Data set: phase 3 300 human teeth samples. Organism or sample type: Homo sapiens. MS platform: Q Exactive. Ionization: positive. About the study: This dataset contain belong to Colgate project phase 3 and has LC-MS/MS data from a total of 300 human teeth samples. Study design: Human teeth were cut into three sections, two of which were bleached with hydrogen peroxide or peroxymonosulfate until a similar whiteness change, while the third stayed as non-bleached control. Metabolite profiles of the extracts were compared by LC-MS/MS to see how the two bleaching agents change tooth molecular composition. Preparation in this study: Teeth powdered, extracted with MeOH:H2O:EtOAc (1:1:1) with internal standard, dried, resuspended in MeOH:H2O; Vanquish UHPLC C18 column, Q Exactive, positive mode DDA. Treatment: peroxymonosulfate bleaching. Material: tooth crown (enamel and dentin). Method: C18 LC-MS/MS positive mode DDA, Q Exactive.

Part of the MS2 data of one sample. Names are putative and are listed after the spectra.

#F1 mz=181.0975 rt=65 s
55.018 65 C3H3O+
56.050 39
69.053 24
70.066 680 C4H8N+
84.045 125 C4H6NO+
84.081 26
92.920 27
96.045 28
111.056 38
111.092 120 C6H11N2+
111.969 52
112.039 78 C5H6NO2+
120.082 23
121.065 312 C8H9O+
123.080 27
124.040 83 C6H6NO2+
135.056 165 C7H7N2O+
135.092 30
136.076 96 C8H10NO+
139.087 44 C7H11N2O+
150.031 24
153.103 999 C8H13N2O+
163.087 81 C9H11N2O+
163.123 61
164.071 61 C9H10NO2+
164.107 68
170.946 24
181.098 542 C9H13N2O2+ (precursor)
#F2 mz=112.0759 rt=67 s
55.014 7
67.055 53 C5H7+
69.070 80 C5H9+
70.065 55 C4H8N+
84.081 102 C5H10N+
85.898 8
94.065 87 C6H8N+
95.049 118 C6H7O+
112.076 999 C6H10NO+ (precursor)
#F3 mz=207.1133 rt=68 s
70.066 134 C4H8N+
72.081 90 C4H10N+
74.060 184 C3H8NO+
82.065 81 C5H8N+
98.060 81 C5H8NO+
107.049 183 C7H7O+
109.076 365 C6H9N2+
110.060 146 C6H8NO+
110.097 85 C7H12N+
113.071 67 C5H9N2O+
120.081 262 C8H10N+
126.066 71
130.050 68
136.040 504 C7H6NO2+
138.055 92 C7H8NO2+
138.103 71
161.107 73 C10H13N2+
162.103 93
162.128 98
163.087 176 C9H11N2O+
165.103 125 C9H13N2O+
188.107 123
189.065 82
189.102 273 C11H13N2O+
190.086 107
190.123 235
191.119 168
207.112 999 C11H15N2O2+ (precursor)
#F4 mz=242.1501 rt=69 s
70.066 417 C4H8N+
72.081 255 C4H10N+
82.065 60 C5H8N+
84.045 250 C4H6NO+
84.081 139 C5H10N+
86.060 64 C4H8NO+
86.097 669 C5H12N+
98.060 78 C5H8NO+
100.076 62 C5H10NO+
112.076 92 C6H10NO+
113.071 77 C5H9N2O+
115.087 614 C5H11N2O+
116.071 89 C5H10NO2+
123.081 58 C8H11O+
126.055 68 C6H8NO2+
129.066 147 C5H9N2O2+
129.103 140 C6H13N2O+
138.092 105 C8H12NO+
141.067 112 C6H9N2O2+
141.102 69 C7H13N2O+
142.087 76 C7H12NO2+
166.086 63 C9H12NO2+
178.086 69 C10H12NO2+
197.129 999 C10H17N2O2+
224.140 153 C11H18N3O2+
224.175 68
225.104 94
225.123 565 C11H17N2O3+
#F5 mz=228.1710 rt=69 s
70.065 266 C4H8N+
72.081 41 C4H10N+
84.081 58 C5H10N+
86.060 44 C4H8NO+
86.097 462 C5H12N+
97.076 25
98.060 34
100.076 49 C5H10NO+
112.076 41 C6H10NO+
114.056 24
115.087 999 C5H11N2O+
116.071 164 C5H10NO2+
116.091 22
123.081 36
126.092 70 C7H12NO+
127.087 77 C6H11N2O+
139.897 23
140.071 42 C7H10NO2+
149.060 45
153.102 28
165.103 22
166.087 27
168.101 25
171.149 26
183.150 50 C10H19N2O+
199.145 43 C10H19N2O2+
211.144 27
228.170 33 C11H22N3O2+ (precursor)

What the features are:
F1 (181.0975): The ion is C9H13N2O2+.
F2 (112.0759): The ion is C6H10NO+.
F3 (207.1133): The ion is C11H15N2O2+.
F4 (242.1501): The ion is C11H20N3O3+. Likely class: Carboxylic acids and derivatives. Estimated probability 0.98.
Candidates for C11H19N3O3 [M+H]+, with the chance of each: CC(C)CC1NC(=O)C(CCC(N)=O)NC1=O: 0.13 | not listed: 0.87
F5 (228.1710): The ion is C11H22N3O2+.
